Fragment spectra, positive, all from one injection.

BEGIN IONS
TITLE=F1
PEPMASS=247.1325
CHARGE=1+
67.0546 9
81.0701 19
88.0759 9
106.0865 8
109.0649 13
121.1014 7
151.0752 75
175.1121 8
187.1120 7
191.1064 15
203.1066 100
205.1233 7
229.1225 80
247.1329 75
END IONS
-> The ion is C15H19O3+. Confidence 1.00. Elutes at 257 s.
Peak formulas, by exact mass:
- 67.0546 C5H7+
- 81.0701 C6H9+
- 109.0649 C7H9O+
- 121.1014 C9H13+
- 151.0752 C9H11O2+
- 175.1121 C12H15O+
- 187.1120 C13H15O+
- 191.1064 C12H15O2+
- 203.1066 C13H15O2+
- 229.1225 C15H17O2+
- 247.1329 C15H19O3+ precursor

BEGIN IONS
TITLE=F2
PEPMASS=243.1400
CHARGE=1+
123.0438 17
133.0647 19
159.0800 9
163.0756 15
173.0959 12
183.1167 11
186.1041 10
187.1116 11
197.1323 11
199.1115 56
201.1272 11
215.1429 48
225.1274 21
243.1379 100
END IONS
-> The ion is C16H19O2+. Confidence 0.92. Elutes at 257 s.
Peak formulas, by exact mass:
- 123.0438 C7H7O2+
- 133.0647 C9H9O+
- 159.0800 C11H11O+
- 163.0756 C10H11O2+
- 173.0959 C12H13O+
- 183.1167 C14H15+
- 186.1041 C13H14O+•
- 187.1116 C13H15O+
- 197.1323 C15H17+
- 199.1115 C14H15O+
- 201.1272 C14H17O+
- 215.1429 C15H19O+
- 225.1274 C16H17O+
- 243.1379 C16H19O2+ precursor

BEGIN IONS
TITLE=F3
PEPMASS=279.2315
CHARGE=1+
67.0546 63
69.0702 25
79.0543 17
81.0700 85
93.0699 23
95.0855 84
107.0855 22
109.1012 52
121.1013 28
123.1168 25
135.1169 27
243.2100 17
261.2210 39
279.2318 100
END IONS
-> The ion is C18H31O2+. Confidence 1.00. Elutes at 261 s.
Peak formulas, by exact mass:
- 67.0546 C5H7+
- 69.0702 C5H9+
- 79.0543 C6H7+
- 81.0700 C6H9+
- 93.0699 C7H9+
- 95.0855 C7H11+
- 107.0855 C8H11+
- 109.1012 C8H13+
- 121.1013 C9H13+
- 123.1168 C9H15+
- 135.1169 C10H15+
- 243.2100 C18H27+
- 261.2210 C18H29O+
- 279.2318 C18H31O2+ precursor

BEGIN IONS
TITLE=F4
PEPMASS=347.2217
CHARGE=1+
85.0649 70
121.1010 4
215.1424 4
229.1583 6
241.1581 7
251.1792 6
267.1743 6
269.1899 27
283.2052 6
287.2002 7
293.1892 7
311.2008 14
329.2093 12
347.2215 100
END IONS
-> The ion is C21H31O4+. Confidence 1.00. Elutes at 262 s.
Peak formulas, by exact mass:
- 85.0649 C5H9O+
- 121.1010 C9H13+
- 215.1424 C15H19O+
- 229.1583 C16H21O+
- 241.1581 C17H21O+
- 251.1792 C19H23+
- 267.1743 C19H23O+
- 269.1899 C19H25O+
- 283.2052 C20H27O+
- 287.2002 C19H27O2+
- 293.1892 C21H25O+
- 311.2008 C21H27O2+
- 347.2215 C21H31O4+ precursor

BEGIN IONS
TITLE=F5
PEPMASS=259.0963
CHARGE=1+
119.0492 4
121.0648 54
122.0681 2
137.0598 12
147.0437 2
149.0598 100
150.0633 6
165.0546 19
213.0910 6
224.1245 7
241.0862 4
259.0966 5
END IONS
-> C15H14O4, seen as [M+H]+; assigned to O-Desmethylangolensin, CC(C(=O)c1ccc(O)cc1O)c1ccc(O)cc1. Confidence 0.97. Elutes at 266 s.
Structure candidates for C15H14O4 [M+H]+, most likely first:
- O-Desmethylangolensin, CC(C(=O)c1ccc(O)cc1O)c1ccc(O)cc1 97%
- other 3%
Peak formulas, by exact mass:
- 121.0648 C8H9O+ from *C(C)c1ccc(O)cc1
- 137.0598 C8H9O2+
- 149.0598 C9H9O2+ from *C(=O)C(C)c1ccc(O)cc1
- 165.0546 C9H9O3+ from *C(C)C(=O)c1ccc(O)cc1O
- 213.0910 C14H13O2+
- 259.0966 C15H15O4+ precursor

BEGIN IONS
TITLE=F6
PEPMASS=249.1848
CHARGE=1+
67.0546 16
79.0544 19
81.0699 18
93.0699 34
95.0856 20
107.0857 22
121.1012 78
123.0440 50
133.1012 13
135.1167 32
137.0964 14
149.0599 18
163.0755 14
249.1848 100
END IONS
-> The ion is C16H25O2+. Confidence 1.00. Elutes at 266 s.
Peak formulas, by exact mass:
- 67.0546 C5H7+
- 79.0544 C6H7+
- 81.0699 C6H9+
- 93.0699 C7H9+
- 95.0856 C7H11+
- 107.0857 C8H11+
- 121.1012 C9H13+
- 123.0440 C7H7O2+
- 133.1012 C10H13+
- 135.1167 C10H15+
- 137.0964 C9H13O+
- 149.0599 C9H9O2+
- 163.0755 C10H11O2+
- 249.1848 C16H25O2+ precursor

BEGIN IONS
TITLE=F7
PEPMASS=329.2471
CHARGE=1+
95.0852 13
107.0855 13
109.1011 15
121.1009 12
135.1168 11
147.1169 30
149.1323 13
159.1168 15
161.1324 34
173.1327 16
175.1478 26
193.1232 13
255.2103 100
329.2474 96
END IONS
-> The ion is C22H33O2+. Confidence 1.00. Elutes at 269 s.
Peak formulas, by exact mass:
- 95.0852 C7H11+
- 107.0855 C8H11+
- 109.1011 C8H13+
- 121.1009 C9H13+
- 135.1168 C10H15+
- 147.1169 C11H15+
- 149.1323 C11H17+
- 159.1168 C12H15+
- 161.1324 C12H17+
- 173.1327 C13H17+
- 175.1478 C13H19+
- 193.1232 C12H17O2+
- 255.2103 C19H27+
- 329.2474 C22H33O2+ precursor

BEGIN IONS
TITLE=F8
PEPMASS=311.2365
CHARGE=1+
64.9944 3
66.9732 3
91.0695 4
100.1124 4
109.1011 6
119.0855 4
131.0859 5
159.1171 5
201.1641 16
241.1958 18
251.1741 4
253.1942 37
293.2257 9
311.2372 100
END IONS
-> The ion is C22H31O+. Class: Steroids and steroid derivatives. Confidence 0.98. Elutes at 269 s.
Peak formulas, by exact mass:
- 109.1011 C8H13+
- 119.0855 C9H11+
- 131.0859 C10H11+
- 159.1171 C12H15+
- 201.1641 C15H21+
- 241.1958 C18H25+
- 253.1942 C19H25+
- 293.2257 C22H29+
- 311.2372 C22H31O+ precursor

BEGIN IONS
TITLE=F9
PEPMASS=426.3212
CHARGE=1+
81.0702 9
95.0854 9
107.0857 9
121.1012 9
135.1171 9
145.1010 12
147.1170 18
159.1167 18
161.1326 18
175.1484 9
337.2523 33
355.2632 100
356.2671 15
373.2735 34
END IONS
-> Formula C24H40O5, ion [M+NH4]+. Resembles cholic acid (CC(CCC(=O)O)C1CCC2C3C(O)CC4CC(O)CCC4(C)C3CC(O)C12C) but not peak for peak; possibly an isomer. Elutes at 272 s.
Peak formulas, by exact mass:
- 81.0702 C6H9+
- 95.0854 C7H11+
- 107.0857 C8H11+
- 121.1012 C9H13+
- 135.1171 C10H15+
- 145.1010 C11H13+
- 147.1170 C11H15+
- 159.1167 C12H15+
- 161.1326 C12H17+
- 175.1484 C13H19+
- 337.2523 C24H33O+
- 355.2632 C24H35O2+
- 373.2735 C24H37O3+

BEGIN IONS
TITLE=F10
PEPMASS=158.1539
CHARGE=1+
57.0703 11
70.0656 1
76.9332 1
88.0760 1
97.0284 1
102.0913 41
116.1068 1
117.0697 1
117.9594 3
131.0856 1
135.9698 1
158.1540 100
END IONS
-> Ion C9H20NO+, likely [M+H]+ of C9H19NO; structure open. Confidence 0.97. Elutes at 275 s.
Peak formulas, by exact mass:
- 57.0703 C4H9+
- 102.0913 C5H12NO+
- 158.1540 C9H20NO+ precursor

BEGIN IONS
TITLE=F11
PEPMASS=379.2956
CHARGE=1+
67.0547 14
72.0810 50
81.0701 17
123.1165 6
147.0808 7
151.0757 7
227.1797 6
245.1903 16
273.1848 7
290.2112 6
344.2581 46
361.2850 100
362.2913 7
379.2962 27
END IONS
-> Ion C22H39N2O3+, likely [M+H]+ of C22H38N2O3; structure open. Confidence 0.90. Elutes at 276 s.
Peak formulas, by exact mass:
- 67.0547 C5H7+
- 72.0810 C4H10N+
- 81.0701 C6H9+
- 123.1165 C9H15+
- 147.0808 C10H11O+
- 151.0757 C9H11O2+
- 245.1903 C17H25O+
- 290.2112 C18H28NO2+
- 344.2581 C22H34NO2+
- 361.2850 C22H37N2O2+
- 379.2962 C22H39N2O3+ precursor

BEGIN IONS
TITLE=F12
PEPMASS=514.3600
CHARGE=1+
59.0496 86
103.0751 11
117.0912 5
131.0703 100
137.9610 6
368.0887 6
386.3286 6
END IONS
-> Ion C24H52NO10+, likely [M+NH4]+ of C24H48O10; structure open. Confidence 0.98. Elutes at 278 s.
Structure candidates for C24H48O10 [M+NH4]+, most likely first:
- CC(O)COC(C)COC(C)COC(C)COC(C)COC(C)COC(C)COC(C)C(=O)O (in silico) 16%
- CC(O)COC(C)COC(C)COC(C)C(=O)OC(C)COC(C)COC(C)COC(C)CO 8%
- CC(O)COC(C)COC(C)COC(C)COC(C)COC(C)COC(C)COCCC(=O)O 4%
- other 72%
Peak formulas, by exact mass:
- 59.0496 C3H7O+
- 103.0751 C5H11O2+
- 117.0912 C6H13O2+
- 131.0703 C6H11O3+

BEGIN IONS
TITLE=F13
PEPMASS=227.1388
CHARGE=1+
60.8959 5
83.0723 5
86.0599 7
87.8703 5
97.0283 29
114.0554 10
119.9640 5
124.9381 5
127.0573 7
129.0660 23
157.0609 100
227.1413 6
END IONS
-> Ion C11H19N2O3+, likely [M+H]+ of C11H18N2O3; structure open. Confidence 0.97. Elutes at 280 s.
Structure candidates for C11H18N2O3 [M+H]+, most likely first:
- pentobarbital, CCCC(C)C1(CC)C(=O)NC(=O)NC1=O 30%
- 5-ethyl-5-pentan-3-yl-1,3-diazinane-2,4,6-trione, CCC(CC)C1(CC)C(=O)NC(=O)NC1=O 6%
- Amobarbital, CCC1(CCC(C)C)C(=O)N=C(O)NC1=O 6%
- 5-ethyl-1-pentan-2-yl-1,3-diazinane-2,4,6-trione, CCCC(C)N1C(=O)NC(=O)C(CC)C1=O 5%
- other 53%
Peak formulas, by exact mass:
- 86.0599 C4H8NO+
- 97.0283 C5H5O2+
- 114.0554 C5H8NO2+
- 129.0660 C5H9N2O2+
- 157.0609 C6H9N2O3+
- 227.1413 C11H19N2O3+ precursor

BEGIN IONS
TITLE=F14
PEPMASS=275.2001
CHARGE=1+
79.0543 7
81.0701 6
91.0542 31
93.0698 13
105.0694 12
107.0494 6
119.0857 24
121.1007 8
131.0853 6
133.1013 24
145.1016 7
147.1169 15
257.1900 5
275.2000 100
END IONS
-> The ion is C18H27O2+. Class: Fatty Acyls. Confidence 1.00. Elutes at 285 s.
Peak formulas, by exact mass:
- 79.0543 C6H7+
- 81.0701 C6H9+
- 91.0542 C7H7+
- 93.0698 C7H9+
- 105.0694 C8H9+
- 107.0494 C7H7O+
- 119.0857 C9H11+
- 121.1007 C9H13+
- 131.0853 C10H11+
- 133.1013 C10H13+
- 145.1016 C11H13+
- 147.1169 C11H15+
- 257.1900 C18H25O+
- 275.2000 C18H27O2+ precursor

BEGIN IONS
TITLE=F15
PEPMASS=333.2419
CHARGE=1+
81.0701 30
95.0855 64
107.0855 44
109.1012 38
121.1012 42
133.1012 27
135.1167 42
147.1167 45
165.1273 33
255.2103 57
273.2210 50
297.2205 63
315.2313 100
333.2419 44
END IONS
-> Ion C21H33O3+, likely [M+H]+ of C21H32O3; structure open. Confidence 0.87. Elutes at 287 s.
Structure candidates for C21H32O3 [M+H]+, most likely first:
- Alfaxalone, CC(=O)C1CCC2C3CCC4CC(O)CCC4(C)C3C(=O)CC12C 24%
- CC(=O)C1CCC2C3CCC4CCC(O)CC4(C)C3C(=O)CC12C 6%
- CC(=O)C1CCC2C3CCC4CCCC(O)C4(C)C3C(=O)CC12C 5%
- CC(=O)C1CCC2C3CCC4CC(O)C(=O)CC4(C)C3CCC12C 5%
- CC(=O)C1CCC2(C)C(CCC3C4CCC(=O)OC4(C)CCC32)C1 (in silico) 3%
- other 57%
Peak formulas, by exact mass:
- 81.0701 C6H9+
- 95.0855 C7H11+
- 107.0855 C8H11+
- 109.1012 C8H13+
- 121.1012 C9H13+
- 133.1012 C10H13+
- 135.1167 C10H15+
- 147.1167 C11H15+
- 165.1273 C11H17O+
- 255.2103 C19H27+
- 273.2210 C19H29O+
- 297.2205 C21H29O+
- 315.2313 C21H31O2+
- 333.2419 C21H33O3+ precursor

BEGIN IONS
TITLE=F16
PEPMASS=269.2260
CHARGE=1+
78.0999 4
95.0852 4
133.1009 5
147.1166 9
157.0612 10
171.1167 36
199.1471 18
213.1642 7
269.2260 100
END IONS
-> The ion is C20H29+. Confidence 1.00. Elutes at 289 s.
Peak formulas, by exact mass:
- 95.0852 C7H11+
- 133.1009 C10H13+
- 147.1166 C11H15+
- 171.1167 C13H15+
- 199.1471 C15H19+
- 213.1642 C16H21+
- 269.2260 C20H29+ precursor

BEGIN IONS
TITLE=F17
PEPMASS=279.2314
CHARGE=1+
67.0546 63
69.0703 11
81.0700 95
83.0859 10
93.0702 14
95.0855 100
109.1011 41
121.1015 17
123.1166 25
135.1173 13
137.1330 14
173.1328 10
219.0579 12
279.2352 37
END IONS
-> The ion is C18H31O2+. Confidence 1.00. Elutes at 289 s.
Peak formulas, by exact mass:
- 67.0546 C5H7+
- 69.0703 C5H9+
- 81.0700 C6H9+
- 83.0859 C6H11+
- 93.0702 C7H9+
- 95.0855 C7H11+
- 109.1011 C8H13+
- 121.1015 C9H13+
- 123.1166 C9H15+
- 135.1173 C10H15+
- 137.1330 C10H17+

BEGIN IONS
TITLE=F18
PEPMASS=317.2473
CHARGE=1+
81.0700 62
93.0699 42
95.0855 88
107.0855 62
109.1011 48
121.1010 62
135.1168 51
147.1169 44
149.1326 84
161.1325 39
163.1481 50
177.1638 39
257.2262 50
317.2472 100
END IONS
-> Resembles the [M+H-H2O]+ spectrum of Lithocholic acid (CC(CCC(=O)O)C1CCC2C3CCC4CC(O)CCC4(C)C3CCC12C, m/z 359.2945); the precursor differs by -C3H6. That gives C21H33O2+. Treat the relationship as a lead only. Elutes at 291 s.
Peak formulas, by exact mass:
- 81.0700 C6H9+
- 93.0699 C7H9+
- 95.0855 C7H11+
- 107.0855 C8H11+
- 109.1011 C8H13+
- 121.1010 C9H13+
- 135.1168 C10H15+
- 147.1169 C11H15+
- 149.1326 C11H17+
- 161.1325 C12H17+
- 163.1481 C12H19+
- 177.1638 C13H21+
- 317.2472 C21H33O2+ precursor

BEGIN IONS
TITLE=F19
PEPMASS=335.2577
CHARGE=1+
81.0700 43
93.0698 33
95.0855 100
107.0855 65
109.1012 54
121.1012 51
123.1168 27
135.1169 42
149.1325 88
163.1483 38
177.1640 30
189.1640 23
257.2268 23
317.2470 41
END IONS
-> The ion is C21H35O3+. Confidence 1.00. Elutes at 292 s.
Peak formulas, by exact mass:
- 81.0700 C6H9+
- 93.0698 C7H9+
- 95.0855 C7H11+
- 107.0855 C8H11+
- 109.1012 C8H13+
- 121.1012 C9H13+
- 123.1168 C9H15+
- 135.1169 C10H15+
- 149.1325 C11H17+
- 163.1483 C12H19+
- 177.1640 C13H21+
- 189.1640 C14H21+
- 257.2268 C19H29+
- 317.2470 C21H33O2+

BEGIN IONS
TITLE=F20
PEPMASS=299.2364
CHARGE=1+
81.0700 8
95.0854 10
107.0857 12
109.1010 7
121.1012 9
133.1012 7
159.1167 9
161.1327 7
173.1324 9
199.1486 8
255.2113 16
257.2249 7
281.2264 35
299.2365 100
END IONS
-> The ion is C21H31O+. Confidence 1.00. Elutes at 292 s.
Peak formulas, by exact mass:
- 81.0700 C6H9+
- 95.0854 C7H11+
- 107.0857 C8H11+
- 109.1010 C8H13+
- 121.1012 C9H13+
- 133.1012 C10H13+
- 159.1167 C12H15+
- 161.1327 C12H17+
- 173.1324 C13H17+
- 199.1486 C15H19+
- 255.2113 C19H27+
- 281.2264 C21H29+
- 299.2365 C21H31O+ precursor

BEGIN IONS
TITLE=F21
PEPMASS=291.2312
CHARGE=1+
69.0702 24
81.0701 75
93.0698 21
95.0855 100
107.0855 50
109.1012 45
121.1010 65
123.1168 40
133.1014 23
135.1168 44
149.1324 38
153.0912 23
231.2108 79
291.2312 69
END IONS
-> The ion is C19H31O2+. Confidence 0.99. Elutes at 293 s.
Structure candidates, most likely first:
- CC12CCC3C(CCC4CCCCC43C)C1CC(=O)OC2 as [M+H]+ 24%
- CC1(O)CCC2C(CCC3CCCCC32C)C1CCC(=O)O as [M+H-H2O]+ 3%
- other 73%
Peak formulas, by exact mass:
- 69.0702 C5H9+
- 81.0701 C6H9+
- 93.0698 C7H9+
- 95.0855 C7H11+
- 107.0855 C8H11+
- 109.1012 C8H13+
- 121.1010 C9H13+
- 123.1168 C9H15+
- 133.1014 C10H13+
- 135.1168 C10H15+
- 149.1324 C11H17+
- 153.0912 C9H13O2+
- 231.2108 C17H27+
- 291.2312 C19H31O2+ precursor

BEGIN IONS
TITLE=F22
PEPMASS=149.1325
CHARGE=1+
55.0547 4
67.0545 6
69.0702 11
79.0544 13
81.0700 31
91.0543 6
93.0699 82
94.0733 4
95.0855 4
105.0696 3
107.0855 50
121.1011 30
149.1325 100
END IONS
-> The ion is C11H17+. Confidence 1.00. Elutes at 293 s.
Peak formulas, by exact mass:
- 55.0547 C4H7+
- 67.0545 C5H7+
- 69.0702 C5H9+
- 79.0544 C6H7+
- 81.0700 C6H9+
- 91.0543 C7H7+
- 93.0699 C7H9+
- 95.0855 C7H11+
- 105.0696 C8H9+
- 107.0855 C8H11+
- 121.1011 C9H13+
- 149.1325 C11H17+ precursor

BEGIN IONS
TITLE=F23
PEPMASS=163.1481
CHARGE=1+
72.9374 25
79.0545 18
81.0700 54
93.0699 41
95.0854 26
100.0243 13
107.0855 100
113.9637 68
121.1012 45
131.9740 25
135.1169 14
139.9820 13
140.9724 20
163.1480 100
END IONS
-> The ion is C12H19+. Confidence 0.99. Elutes at 294 s.
Peak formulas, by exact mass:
- 79.0545 C6H7+
- 81.0700 C6H9+
- 93.0699 C7H9+
- 95.0854 C7H11+
- 107.0855 C8H11+
- 121.1012 C9H13+
- 135.1169 C10H15+
- 163.1480 C12H19+ precursor

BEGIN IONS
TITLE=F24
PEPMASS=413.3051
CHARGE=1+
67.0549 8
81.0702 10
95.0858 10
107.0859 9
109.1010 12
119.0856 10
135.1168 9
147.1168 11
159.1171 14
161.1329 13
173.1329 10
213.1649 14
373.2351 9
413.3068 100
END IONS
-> The ion is C27H41O3+. Class: Steroids and steroid derivatives. Confidence 0.91. Elutes at 301 s.
Structure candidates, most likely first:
- CC(CC(=O)OCC=CCO)C1CCC2C3C(O)CC4CC(O)CCC4(C)C3CCC12C as [M+H-2H2O]+ 11%
- CC(CCC(=O)OCCCO)C1CCC2C3C(O)CC4CC(=O)CCC4(C)C3CCC12C as [M+H-2H2O]+ 8%
- C#CCOC(=O)CCC(C)C1CCC2C3CC=C4CC(O)CCC4(C)C3CCC12C as [M+H]+ 7%
- other 74%
Peak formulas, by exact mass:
- 67.0549 C5H7+
- 81.0702 C6H9+
- 95.0858 C7H11+
- 107.0859 C8H11+
- 109.1010 C8H13+
- 119.0856 C9H11+
- 135.1168 C10H15+
- 147.1168 C11H15+
- 159.1171 C12H15+
- 161.1329 C12H17+
- 173.1329 C13H17+
- 413.3068 C27H41O3+ precursor

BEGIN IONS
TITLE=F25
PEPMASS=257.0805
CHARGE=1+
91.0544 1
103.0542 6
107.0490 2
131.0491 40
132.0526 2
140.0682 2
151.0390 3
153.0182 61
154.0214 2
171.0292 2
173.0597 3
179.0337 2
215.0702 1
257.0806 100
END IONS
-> Neutral formula C15H12O4 ([M+H]+); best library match Pinocembrin, SMILES O=C1CC(c2ccccc2)Oc2cc(O)cc(O)c21. Elutes at 302 s.
Peak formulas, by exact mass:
- 103.0542 C8H7+
- 107.0490 C7H7O+
- 131.0491 C9H7O+
- 151.0390 C8H7O3+
- 153.0182 C7H5O4+
- 173.0597 C11H9O2+
- 179.0337 C9H7O4+ from *C1CC(=O)c2c(O)cc(O)cc2O1
- 215.0702 C13H11O3+
- 257.0806 C15H13O4+ precursor

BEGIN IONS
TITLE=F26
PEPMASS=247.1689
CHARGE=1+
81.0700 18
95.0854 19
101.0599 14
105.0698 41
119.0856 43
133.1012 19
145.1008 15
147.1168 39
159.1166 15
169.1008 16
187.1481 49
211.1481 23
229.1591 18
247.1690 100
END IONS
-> The ion is C16H23O2+. Confidence 1.00. Elutes at 305 s.
Peak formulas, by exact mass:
- 81.0700 C6H9+
- 95.0854 C7H11+
- 101.0599 C5H9O2+
- 105.0698 C8H9+
- 119.0856 C9H11+
- 133.1012 C10H13+
- 145.1008 C11H13+
- 147.1168 C11H15+
- 159.1166 C12H15+
- 169.1008 C13H13+
- 187.1481 C14H19+
- 211.1481 C16H19+
- 229.1591 C16H21O+
- 247.1690 C16H23O2+ precursor

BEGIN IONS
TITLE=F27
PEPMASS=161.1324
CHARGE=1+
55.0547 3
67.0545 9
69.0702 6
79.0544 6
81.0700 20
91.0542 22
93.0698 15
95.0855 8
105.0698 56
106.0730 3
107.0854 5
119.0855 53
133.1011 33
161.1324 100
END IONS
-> The ion is C12H17+. Confidence 0.99. Elutes at 306 s.
Peak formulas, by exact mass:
- 55.0547 C4H7+
- 67.0545 C5H7+
- 69.0702 C5H9+
- 79.0544 C6H7+
- 81.0700 C6H9+
- 91.0542 C7H7+
- 93.0698 C7H9+
- 95.0855 C7H11+
- 105.0698 C8H9+
- 107.0854 C8H11+
- 119.0855 C9H11+
- 133.1011 C10H13+
- 161.1324 C12H17+ precursor

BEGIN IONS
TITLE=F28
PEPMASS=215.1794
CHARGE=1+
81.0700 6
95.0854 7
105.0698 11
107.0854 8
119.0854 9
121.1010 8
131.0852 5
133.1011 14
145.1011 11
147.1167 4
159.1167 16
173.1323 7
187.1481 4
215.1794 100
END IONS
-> The ion is C16H23+. Confidence 1.00. Elutes at 307 s.
Peak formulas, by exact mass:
- 81.0700 C6H9+
- 95.0854 C7H11+
- 105.0698 C8H9+
- 107.0854 C8H11+
- 119.0854 C9H11+
- 121.1010 C9H13+
- 131.0852 C10H11+
- 133.1011 C10H13+
- 145.1011 C11H13+
- 147.1167 C11H15+
- 159.1167 C12H15+
- 173.1323 C13H17+
- 187.1481 C14H19+
- 215.1794 C16H23+ precursor

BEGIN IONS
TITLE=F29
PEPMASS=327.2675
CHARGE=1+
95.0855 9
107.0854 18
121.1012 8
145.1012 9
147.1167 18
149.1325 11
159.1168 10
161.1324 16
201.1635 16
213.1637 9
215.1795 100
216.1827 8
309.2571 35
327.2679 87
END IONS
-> The ion is C23H35O+. Confidence 0.96. Elutes at 308 s.
Peak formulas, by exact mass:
- 95.0855 C7H11+
- 107.0854 C8H11+
- 121.1012 C9H13+
- 145.1012 C11H13+
- 147.1167 C11H15+
- 149.1325 C11H17+
- 159.1168 C12H15+
- 161.1324 C12H17+
- 201.1635 C15H21+
- 213.1637 C16H21+
- 215.1795 C16H23+
- 309.2571 C23H33+
- 327.2679 C23H35O+ precursor

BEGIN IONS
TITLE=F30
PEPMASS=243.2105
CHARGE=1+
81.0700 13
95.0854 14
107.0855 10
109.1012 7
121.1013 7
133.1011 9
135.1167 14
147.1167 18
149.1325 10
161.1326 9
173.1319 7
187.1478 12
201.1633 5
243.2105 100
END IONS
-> The ion is C18H27+. Confidence 1.00. Elutes at 308 s.
Peak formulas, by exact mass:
- 81.0700 C6H9+
- 95.0854 C7H11+
- 107.0855 C8H11+
- 109.1012 C8H13+
- 121.1013 C9H13+
- 133.1011 C10H13+
- 135.1167 C10H15+
- 147.1167 C11H15+
- 149.1325 C11H17+
- 161.1326 C12H17+
- 173.1319 C13H17+
- 187.1478 C14H19+
- 201.1633 C15H21+
- 243.2105 C18H27+ precursor

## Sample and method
Source: Rattus
Acquired on: Q Exactive
Study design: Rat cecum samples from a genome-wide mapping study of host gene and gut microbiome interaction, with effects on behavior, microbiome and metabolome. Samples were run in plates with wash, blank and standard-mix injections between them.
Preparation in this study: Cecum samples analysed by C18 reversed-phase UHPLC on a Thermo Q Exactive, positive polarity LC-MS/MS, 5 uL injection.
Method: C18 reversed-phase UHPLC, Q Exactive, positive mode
Material: cecum
Study: SEED - Rat Cecum
Repository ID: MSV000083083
